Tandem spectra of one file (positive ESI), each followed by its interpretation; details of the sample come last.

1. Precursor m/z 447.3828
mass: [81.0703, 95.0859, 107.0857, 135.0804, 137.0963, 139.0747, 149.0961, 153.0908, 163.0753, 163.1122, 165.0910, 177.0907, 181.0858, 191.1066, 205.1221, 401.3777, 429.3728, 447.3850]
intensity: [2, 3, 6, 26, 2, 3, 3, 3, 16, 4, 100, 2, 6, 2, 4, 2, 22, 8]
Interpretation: Composition C29H51O3+; not identified further. Likely class: Prenol lipids. It comes off at 12.2 min.
Annotated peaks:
- m/z 107.0857 C8H11+
- m/z 135.0804 C9H11O+
- m/z 163.0753 C10H11O2+
- m/z 165.0910 C10H13O2+
- m/z 181.0858 C10H13O3+
- m/z 205.1221 C13H17O2+
- m/z 429.3728 C29H49O2+ loss of H2O
- m/z 447.3850 C29H51O3+ precursor

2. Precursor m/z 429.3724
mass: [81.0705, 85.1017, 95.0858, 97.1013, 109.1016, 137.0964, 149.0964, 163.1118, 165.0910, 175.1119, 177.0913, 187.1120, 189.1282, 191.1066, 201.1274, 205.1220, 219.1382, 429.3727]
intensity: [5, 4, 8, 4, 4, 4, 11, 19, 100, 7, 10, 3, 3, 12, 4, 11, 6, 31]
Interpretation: Composition C29H49O2+; not identified further. It comes off at 12.3 min.
Annotated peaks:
- m/z 81.0705 C6H9+
- m/z 85.1017 C6H13+
- m/z 95.0858 C7H11+
- m/z 109.1016 C8H13+
- m/z 137.0964 C9H13O+
- m/z 149.0964 C10H13O+
- m/z 163.1118 C11H15O+
- m/z 165.0910 C10H13O2+
- m/z 175.1119 C12H15O+
- m/z 177.0913 C11H13O2+
- m/z 191.1066 C12H15O2+
- m/z 201.1274 C14H17O+
- m/z 205.1220 C13H17O2+
- m/z 219.1382 C14H19O2+
- m/z 429.3727 C29H49O2+ precursor
Chance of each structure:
- Cc1c(C)c2c(c(C)c1O)C=CC(C)(CCCC(C)CCCC(C)CCCC(C)C)O2 as [M+H]+ 12%
- Tocopherylquinone, CC1=C(C)C(=O)C(CCC(C)(O)CCCC(C)CCCC(C)CCCC(C)C)=C(C)C1=O as [M+H-H2O]+ 9%
- Cc1c(C)c2c(c(C)c1O)CCC(C)(CCCC(C)CCCC(C)CCCC(C)(C)O)O2 as [M+H-H2O]+ 4%
- 13-hydroxy-alpha-tocopherol, Cc1c(C)c2c(c(C)c1O)CCC(C)(CCCC(C)CCCC(C)CCCC(C)CO)O2 as [M+H-H2O]+ 3%
- not listed 72%

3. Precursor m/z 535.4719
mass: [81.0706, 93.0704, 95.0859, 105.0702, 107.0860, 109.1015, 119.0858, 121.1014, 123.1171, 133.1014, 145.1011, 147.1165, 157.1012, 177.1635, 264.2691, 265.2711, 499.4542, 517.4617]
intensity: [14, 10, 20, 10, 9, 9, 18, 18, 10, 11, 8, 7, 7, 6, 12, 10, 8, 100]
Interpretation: Level 4: C34H62O4 | [M+H]+. It comes off at 12.7 min.
Annotated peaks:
- m/z 81.0706 C6H9+
- m/z 93.0704 C7H9+
- m/z 95.0859 C7H11+
- m/z 105.0702 C8H9+
- m/z 107.0860 C8H11+
- m/z 109.1015 C8H13+
- m/z 119.0858 C9H11+
- m/z 123.1171 C9H15+
- m/z 133.1014 C10H13+
- m/z 145.1011 C11H13+
- m/z 147.1165 C11H15+
- m/z 157.1012 C12H13+
- m/z 177.1635 C13H21+
- m/z 517.4617 C34H61O3+ loss of H2O

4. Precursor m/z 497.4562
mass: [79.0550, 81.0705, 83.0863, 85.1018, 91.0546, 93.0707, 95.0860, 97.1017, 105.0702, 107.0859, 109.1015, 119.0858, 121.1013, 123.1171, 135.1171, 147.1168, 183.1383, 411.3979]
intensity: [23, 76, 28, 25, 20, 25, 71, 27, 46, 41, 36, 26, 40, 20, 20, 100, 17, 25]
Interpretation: Tentative composition C31H61O4+. It comes off at 12.8 min.
Annotated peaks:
- m/z 79.0550 C6H7+
- m/z 81.0705 C6H9+
- m/z 83.0863 C6H11+
- m/z 85.1018 C6H13+
- m/z 91.0546 C7H7+
- m/z 93.0707 C7H9+
- m/z 95.0860 C7H11+
- m/z 97.1017 C7H13+
- m/z 105.0702 C8H9+
- m/z 107.0859 C8H11+
- m/z 109.1015 C8H13+
- m/z 119.0858 C9H11+
- m/z 123.1171 C9H15+
- m/z 135.1171 C10H15+
- m/z 147.1168 C11H15+
- m/z 183.1383 C11H19O2+

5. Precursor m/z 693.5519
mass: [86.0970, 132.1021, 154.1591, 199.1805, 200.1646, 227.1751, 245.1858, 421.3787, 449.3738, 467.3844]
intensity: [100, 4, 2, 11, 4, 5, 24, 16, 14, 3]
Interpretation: Ion C39H73N4O6+, likely [M+H]+ of C39H72N4O6; structure open. It comes off at 12.1 min.
Annotated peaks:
- m/z 86.0970 C5H12N+
- m/z 132.1021 C6H14NO2+
- m/z 199.1805 C11H23N2O+
- m/z 227.1751 C12H23N2O2+
- m/z 245.1858 C12H25N2O3+
- m/z 421.3787 C26H49N2O2+
- m/z 449.3738 C27H49N2O3+

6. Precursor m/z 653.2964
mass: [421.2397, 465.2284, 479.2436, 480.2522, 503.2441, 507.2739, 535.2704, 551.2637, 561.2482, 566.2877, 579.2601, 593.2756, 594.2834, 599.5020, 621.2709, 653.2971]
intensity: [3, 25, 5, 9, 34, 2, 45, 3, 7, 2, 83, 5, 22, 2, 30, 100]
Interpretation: Ion C37H41N4O7+, likely [M+H]+ of C37H40N4O7; structure open. It comes off at 11.8 min.
Annotated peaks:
- m/z 479.2436 C29H35O6+ loss of C8H6N4O
- m/z 579.2601 C34H35N4O5+ loss of C3H6O2
- m/z 593.2756 C35H37N4O5+ loss of C2H4O2
- m/z 594.2834 C35H38N4O5+•
- m/z 621.2709 C36H37N4O6+ loss of CH4O
- m/z 653.2971 C37H41N4O7+ precursor
Chance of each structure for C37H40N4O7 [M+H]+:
- C=Cc1c(C)c2cc3nc(c4c5nc(cc6[nH]c(cc1[nH]2)c(C)c6CC)C(C)=C5C(=O)OC4(OC)C(=O)OC)C(CCC(=O)OC)C3C 30%
- C=Cc1c2[nH]c(c1C)C=C1N=C(C(=C(O)C(=O)OC)C3=NC(=CC4=NC(=C2)C(C)=C4CC)C(C)=C3C(=O)OC)C(CCC(=O)OC)C1C 24%
- CCC1=C(C=O)c2cc3[nH]c(cc4nc(c5c6[nH]c(cc1n2)c(C)c6C(=O)C5(OC)C(=O)OC)C(CCC(=O)OC)C4C)c(C)c3CC (in silico) 3%
- not listed 43%

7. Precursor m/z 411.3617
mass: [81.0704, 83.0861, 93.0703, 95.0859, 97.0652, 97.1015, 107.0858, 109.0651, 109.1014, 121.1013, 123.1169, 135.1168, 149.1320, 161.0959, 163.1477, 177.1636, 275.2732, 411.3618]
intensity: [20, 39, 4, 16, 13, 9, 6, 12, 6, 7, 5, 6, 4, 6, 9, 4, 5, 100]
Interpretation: Composition C29H47O+; not identified further. Likely class: Steroids and steroid derivatives. It comes off at 12.7 min.
Annotated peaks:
- m/z 81.0704 C6H9+
- m/z 83.0861 C6H11+
- m/z 93.0703 C7H9+
- m/z 95.0859 C7H11+
- m/z 97.0652 C6H9O+
- m/z 97.1015 C7H13+
- m/z 107.0858 C8H11+
- m/z 109.0651 C7H9O+
- m/z 109.1014 C8H13+
- m/z 123.1169 C9H15+
- m/z 135.1168 C10H15+
- m/z 149.1320 C11H17+
- m/z 161.0959 C11H13O+
- m/z 163.1477 C12H19+
- m/z 177.1636 C13H21+
- m/z 275.2732 C20H35+ loss of C9H12O
- m/z 411.3618 C29H47O+ precursor

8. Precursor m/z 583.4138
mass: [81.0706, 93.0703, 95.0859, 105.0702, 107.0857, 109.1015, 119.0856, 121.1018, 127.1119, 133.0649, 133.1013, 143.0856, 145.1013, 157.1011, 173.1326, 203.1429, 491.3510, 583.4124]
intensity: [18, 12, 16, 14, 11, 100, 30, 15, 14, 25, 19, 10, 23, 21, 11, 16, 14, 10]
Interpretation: Ion C40H55O3+, likely [M+H]+ of C40H54O3; structure open. Likely class: Prenol lipids. It comes off at 11.7 min.
Annotated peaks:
- m/z 81.0706 C6H9+
- m/z 93.0703 C7H9+
- m/z 95.0859 C7H11+
- m/z 105.0702 C8H9+
- m/z 107.0857 C8H11+
- m/z 109.1015 C8H13+
- m/z 119.0856 C9H11+
- m/z 127.1119 C8H15O+
- m/z 133.0649 C9H9O+
- m/z 133.1013 C10H13+
- m/z 143.0856 C11H11+
- m/z 145.1013 C11H13+
- m/z 157.1011 C12H13+
- m/z 173.1326 C13H17+
- m/z 203.1429 C14H19O+
- m/z 583.4124 C40H55O3+ precursor
Chance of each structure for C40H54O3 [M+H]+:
- CC(C#CC1=C(C)CC(O)CC1(C)C)=CC=CC(C)=CC=CC=C(C)C=CC=C(C)C=CC(=O)C1(C)CC(O)CC1(C)C (in silico) 10%
- CC(C=CC=C(C)C=CC1=C(C)C(=O)CCC1(C)C)=CC=CC=C(C)C=CC=C(C)C=CC1C(C)C(=O)C(O)CC1(C)C 6%
- not listed 84%

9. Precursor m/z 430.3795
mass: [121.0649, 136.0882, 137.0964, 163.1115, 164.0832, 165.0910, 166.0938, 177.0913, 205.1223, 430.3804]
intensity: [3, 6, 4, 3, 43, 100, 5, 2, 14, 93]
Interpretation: Unassigned. It comes off at 12.2 min.

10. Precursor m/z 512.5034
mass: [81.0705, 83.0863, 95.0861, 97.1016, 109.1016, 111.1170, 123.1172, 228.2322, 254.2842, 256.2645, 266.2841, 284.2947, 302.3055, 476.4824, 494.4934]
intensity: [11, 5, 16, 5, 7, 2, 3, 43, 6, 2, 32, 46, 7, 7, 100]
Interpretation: [M+H]+ of Cer 32:0;O2, C32H65NO3; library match, given at the level the spectrum supports. It comes off at 12.7 min.
Annotated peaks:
- m/z 95.0861 C7H11+
- m/z 97.1016 C7H13+
- m/z 109.1016 C8H13+
- m/z 111.1170 C8H15+
- m/z 123.1172 C9H15+
- m/z 228.2322 C14H30NO+
- m/z 254.2842 C17H36N+
- m/z 256.2645 C16H34NO+
- m/z 266.2841 C18H36N+
- m/z 284.2947 C18H38NO+
- m/z 302.3055 C18H40NO2+
- m/z 476.4824 C32H62NO+ loss of 2 H2O
- m/z 494.4934 C32H64NO2+ loss of H2O

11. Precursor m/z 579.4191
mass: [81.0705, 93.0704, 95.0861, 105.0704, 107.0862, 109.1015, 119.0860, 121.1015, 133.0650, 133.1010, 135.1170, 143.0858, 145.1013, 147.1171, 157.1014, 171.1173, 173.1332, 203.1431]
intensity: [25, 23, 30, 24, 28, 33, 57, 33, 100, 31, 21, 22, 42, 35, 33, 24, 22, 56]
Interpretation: Level 4: C41H54O2 | [M+H]+. It comes off at 11.7 min.
Annotated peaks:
- m/z 81.0705 C6H9+
- m/z 93.0704 C7H9+
- m/z 95.0861 C7H11+
- m/z 105.0704 C8H9+
- m/z 107.0862 C8H11+
- m/z 109.1015 C8H13+
- m/z 119.0860 C9H11+
- m/z 133.0650 C9H9O+
- m/z 133.1010 C10H13+
- m/z 135.1170 C10H15+
- m/z 143.0858 C11H11+
- m/z 145.1013 C11H13+
- m/z 147.1171 C11H15+
- m/z 157.1014 C12H13+
- m/z 171.1173 C13H15+
- m/z 173.1332 C13H17+
- m/z 203.1431 C14H19O+

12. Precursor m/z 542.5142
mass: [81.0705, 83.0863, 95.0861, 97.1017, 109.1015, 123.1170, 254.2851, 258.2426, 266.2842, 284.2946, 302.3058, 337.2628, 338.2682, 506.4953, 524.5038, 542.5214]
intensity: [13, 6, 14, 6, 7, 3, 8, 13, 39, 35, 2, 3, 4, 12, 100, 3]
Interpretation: Ion C33H68NO4+, likely [M+H]+ of C33H67NO4; structure open. It comes off at 11.6 min.
Annotated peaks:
- m/z 81.0705 C6H9+
- m/z 83.0863 C6H11+
- m/z 95.0861 C7H11+
- m/z 97.1017 C7H13+
- m/z 109.1015 C8H13+
- m/z 254.2851 C17H36N+
- m/z 258.2426 C15H32NO2+
- m/z 266.2842 C18H36N+
- m/z 284.2946 C18H38NO+
- m/z 506.4953 C33H64NO2+ loss of 2 H2O
- m/z 524.5038 C33H66NO3+ loss of H2O
- m/z 542.5214 C33H68NO4+ precursor

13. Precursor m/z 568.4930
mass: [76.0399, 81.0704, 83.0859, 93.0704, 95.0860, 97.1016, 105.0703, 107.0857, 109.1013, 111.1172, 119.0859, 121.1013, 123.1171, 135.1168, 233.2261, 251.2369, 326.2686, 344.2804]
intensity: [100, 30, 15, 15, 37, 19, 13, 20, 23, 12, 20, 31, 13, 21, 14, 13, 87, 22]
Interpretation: Ion C34H66NO5+, likely [M+H]+ of C34H65NO5; structure open. It comes off at 12.6 min.
Annotated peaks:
- m/z 76.0399 C2H6NO2+
- m/z 81.0704 C6H9+
- m/z 83.0859 C6H11+
- m/z 93.0704 C7H9+
- m/z 95.0860 C7H11+
- m/z 97.1016 C7H13+
- m/z 105.0703 C8H9+
- m/z 107.0857 C8H11+
- m/z 109.1013 C8H13+
- m/z 111.1172 C8H15+
- m/z 119.0859 C9H11+
- m/z 123.1171 C9H15+
- m/z 135.1168 C10H15+
- m/z 233.2261 C17H29+
- m/z 251.2369 C17H31O+
- m/z 344.2804 C19H38NO4+
Chance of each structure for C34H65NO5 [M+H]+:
- CC(C)CCCCCCCCCCCC(=O)OC(CCCCCCCCCCCC(C)C)CC(=O)NCC(=O)O 48%
- not listed 52%

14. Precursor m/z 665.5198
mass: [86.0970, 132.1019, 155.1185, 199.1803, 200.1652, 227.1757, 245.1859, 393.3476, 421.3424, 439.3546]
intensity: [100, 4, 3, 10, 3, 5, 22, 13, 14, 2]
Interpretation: Ion C37H69N4O6+, likely [M+H]+ of C37H68N4O6; structure open. It comes off at 11.5 min.
Annotated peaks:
- m/z 86.0970 C5H12N+
- m/z 132.1019 C6H14NO2+
- m/z 199.1803 C11H23N2O+
- m/z 227.1757 C12H23N2O2+
- m/z 245.1859 C12H25N2O3+
- m/z 393.3476 C24H45N2O2+
- m/z 421.3424 C25H45N2O3+

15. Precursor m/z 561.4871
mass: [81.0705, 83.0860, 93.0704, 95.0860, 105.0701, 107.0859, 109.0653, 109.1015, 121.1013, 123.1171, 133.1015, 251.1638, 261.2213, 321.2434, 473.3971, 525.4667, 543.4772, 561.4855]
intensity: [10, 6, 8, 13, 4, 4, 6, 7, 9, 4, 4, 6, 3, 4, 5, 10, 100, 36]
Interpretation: Composition C36H65O4+; not identified further. It comes off at 12.7 min.
Annotated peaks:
- m/z 81.0705 C6H9+
- m/z 83.0860 C6H11+
- m/z 93.0704 C7H9+
- m/z 95.0860 C7H11+
- m/z 107.0859 C8H11+
- m/z 109.0653 C7H9O+
- m/z 109.1015 C8H13+
- m/z 251.1638 C15H23O3+
- m/z 525.4667 C36H61O2+ loss of 2 H2O
- m/z 543.4772 C36H63O3+ loss of H2O
- m/z 561.4855 C36H65O4+ precursor

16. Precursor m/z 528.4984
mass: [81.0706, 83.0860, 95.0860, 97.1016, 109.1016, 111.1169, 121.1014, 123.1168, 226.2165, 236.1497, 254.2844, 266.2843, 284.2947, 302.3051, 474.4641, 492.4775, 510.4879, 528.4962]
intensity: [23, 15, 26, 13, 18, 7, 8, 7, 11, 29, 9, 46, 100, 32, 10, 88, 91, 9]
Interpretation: Ion C32H66NO4+, likely [M+H]+ of C32H65NO4; structure open. Likely class: Sphingolipids. It comes off at 12.9 min.
Annotated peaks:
- m/z 81.0706 C6H9+
- m/z 83.0860 C6H11+
- m/z 95.0860 C7H11+
- m/z 97.1016 C7H13+
- m/z 109.1016 C8H13+
- m/z 111.1169 C8H15+
- m/z 123.1168 C9H15+
- m/z 226.2165 C14H28NO+
- m/z 254.2844 C17H36N+
- m/z 266.2843 C18H36N+
- m/z 284.2947 C18H38NO+
- m/z 302.3051 C18H40NO2+
- m/z 492.4775 C32H62NO2+ loss of 2 H2O
- m/z 510.4879 C32H64NO3+ loss of H2O
- m/z 528.4962 C32H66NO4+ precursor

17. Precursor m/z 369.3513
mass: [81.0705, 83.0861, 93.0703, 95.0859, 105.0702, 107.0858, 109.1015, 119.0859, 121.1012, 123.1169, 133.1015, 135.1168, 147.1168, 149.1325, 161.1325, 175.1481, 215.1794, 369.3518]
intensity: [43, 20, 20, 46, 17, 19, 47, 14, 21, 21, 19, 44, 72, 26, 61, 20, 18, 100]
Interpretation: Composition C27H45+; not identified further. Likely class: Steroids and steroid derivatives. It comes off at 12.9 min.
Annotated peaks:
- m/z 81.0705 C6H9+
- m/z 83.0861 C6H11+
- m/z 93.0703 C7H9+
- m/z 95.0859 C7H11+
- m/z 105.0702 C8H9+
- m/z 107.0858 C8H11+
- m/z 109.1015 C8H13+
- m/z 119.0859 C9H11+
- m/z 123.1169 C9H15+
- m/z 133.1015 C10H13+
- m/z 135.1168 C10H15+
- m/z 147.1168 C11H15+
- m/z 149.1325 C11H17+
- m/z 161.1325 C12H17+
- m/z 175.1481 C13H19+ loss of C14H26
- m/z 215.1794 C16H23+ loss of C11H22
- m/z 369.3518 C27H45+ precursor

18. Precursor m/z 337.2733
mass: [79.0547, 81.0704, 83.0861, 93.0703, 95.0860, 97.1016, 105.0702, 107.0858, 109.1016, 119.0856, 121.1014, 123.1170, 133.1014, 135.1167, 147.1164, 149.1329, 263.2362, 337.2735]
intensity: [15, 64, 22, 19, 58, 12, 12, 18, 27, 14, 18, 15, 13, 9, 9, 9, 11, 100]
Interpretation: Composition C21H37O3+; not identified further. It comes off at 12.6 min.
Annotated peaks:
- m/z 79.0547 C6H7+
- m/z 81.0704 C6H9+
- m/z 83.0861 C6H11+
- m/z 93.0703 C7H9+
- m/z 95.0860 C7H11+
- m/z 97.1016 C7H13+
- m/z 105.0702 C8H9+
- m/z 107.0858 C8H11+
- m/z 109.1016 C8H13+
- m/z 119.0856 C9H11+
- m/z 123.1170 C9H15+
- m/z 133.1014 C10H13+
- m/z 135.1167 C10H15+
- m/z 147.1164 C11H15+ loss of C10H22O3
- m/z 149.1329 C11H17+ loss of C10H20O3
- m/z 337.2735 C21H37O3+ precursor

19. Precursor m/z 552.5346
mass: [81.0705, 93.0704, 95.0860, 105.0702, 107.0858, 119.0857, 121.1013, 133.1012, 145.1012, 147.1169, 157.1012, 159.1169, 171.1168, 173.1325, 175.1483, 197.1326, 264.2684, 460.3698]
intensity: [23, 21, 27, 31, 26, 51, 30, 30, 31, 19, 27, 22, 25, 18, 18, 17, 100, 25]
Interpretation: Lipid: Cer 18:1;O2/17:0 (C35H69NO3, [M+H]+). Double-bond positions are not determined. It comes off at 12.7 min.
Annotated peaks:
- m/z 81.0705 C6H9+
- m/z 93.0704 C7H9+
- m/z 95.0860 C7H11+
- m/z 105.0702 C8H9+
- m/z 107.0858 C8H11+
- m/z 119.0857 C9H11+
- m/z 133.1012 C10H13+
- m/z 145.1012 C11H13+
- m/z 147.1169 C11H15+
- m/z 157.1012 C12H13+
- m/z 159.1169 C12H15+
- m/z 171.1168 C13H15+
- m/z 173.1325 C13H17+
- m/z 175.1483 C13H19+
- m/z 264.2684 C18H34N+

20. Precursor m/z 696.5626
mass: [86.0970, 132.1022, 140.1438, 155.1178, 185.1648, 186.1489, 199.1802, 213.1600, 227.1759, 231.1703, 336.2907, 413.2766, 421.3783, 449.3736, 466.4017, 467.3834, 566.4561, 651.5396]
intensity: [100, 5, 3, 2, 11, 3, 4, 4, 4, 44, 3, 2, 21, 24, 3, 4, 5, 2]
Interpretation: Ion C38H74N5O6+, likely [M+NH4]+ of C38H70N4O6; structure open. It comes off at 11.9 min.
Annotated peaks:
- m/z 86.0970 C5H12N+
- m/z 132.1022 C6H14NO2+
- m/z 185.1648 C10H21N2O+
- m/z 199.1802 C11H23N2O+
- m/z 213.1600 C11H21N2O2+
- m/z 227.1759 C12H23N2O2+
- m/z 231.1703 C11H23N2O3+
- m/z 421.3783 C24H47N5O+•

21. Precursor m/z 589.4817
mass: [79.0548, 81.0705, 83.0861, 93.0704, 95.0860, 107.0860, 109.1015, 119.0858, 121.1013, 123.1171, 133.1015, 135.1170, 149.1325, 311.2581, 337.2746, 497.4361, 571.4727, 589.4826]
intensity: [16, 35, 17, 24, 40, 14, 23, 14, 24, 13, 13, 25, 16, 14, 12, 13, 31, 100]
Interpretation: Composition C37H65O5+; not identified further. It comes off at 12.6 min.
Annotated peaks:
- m/z 79.0548 C6H7+
- m/z 81.0705 C6H9+
- m/z 83.0861 C6H11+
- m/z 93.0704 C7H9+
- m/z 95.0860 C7H11+
- m/z 107.0860 C8H11+
- m/z 109.1015 C8H13+
- m/z 119.0858 C9H11+
- m/z 123.1171 C9H15+
- m/z 133.1015 C10H13+
- m/z 135.1170 C10H15+
- m/z 149.1325 C11H17+
- m/z 311.2581 C19H35O3+
- m/z 337.2746 C21H37O3+
- m/z 497.4361 C34H57O2+ loss of C3H8O3
- m/z 571.4727 C37H63O4+ loss of H2O
- m/z 589.4826 C37H65O5+ precursor

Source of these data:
Source given for the study: environmental samples
MS platform: Q Exactive
Study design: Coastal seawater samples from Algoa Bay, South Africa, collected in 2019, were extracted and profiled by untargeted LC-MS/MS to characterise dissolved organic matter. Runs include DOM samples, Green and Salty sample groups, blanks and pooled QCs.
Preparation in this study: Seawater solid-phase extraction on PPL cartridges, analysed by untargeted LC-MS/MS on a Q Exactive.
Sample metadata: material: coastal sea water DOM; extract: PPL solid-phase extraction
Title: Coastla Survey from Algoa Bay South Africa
